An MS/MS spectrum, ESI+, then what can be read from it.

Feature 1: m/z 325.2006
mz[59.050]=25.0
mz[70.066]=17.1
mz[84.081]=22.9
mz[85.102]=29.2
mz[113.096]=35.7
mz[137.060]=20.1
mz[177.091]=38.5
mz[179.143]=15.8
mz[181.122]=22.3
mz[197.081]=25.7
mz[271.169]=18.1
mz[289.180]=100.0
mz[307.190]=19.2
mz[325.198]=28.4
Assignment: The ion is best explained as C18H29O5+. RT = 2.8 min.
Fragment ions: 59.050 = C3H7O+ | 85.102 = C6H13+ | 113.096 = C7H13O+ | 137.060 = C8H9O2+ | 177.091 = C11H13O2+ | 179.143 = C12H19O+ | 181.122 = C11H17O2+ | 197.081 = C10H13O4+ | 289.180 = C18H25O3+ | 325.198 = precursor

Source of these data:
Source: Bathymodiolus azoricus
MS platform: Q Exactive
Preparation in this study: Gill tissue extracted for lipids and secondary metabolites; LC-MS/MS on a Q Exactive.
Material: gill tissue
Title: Bathymodiolus comp
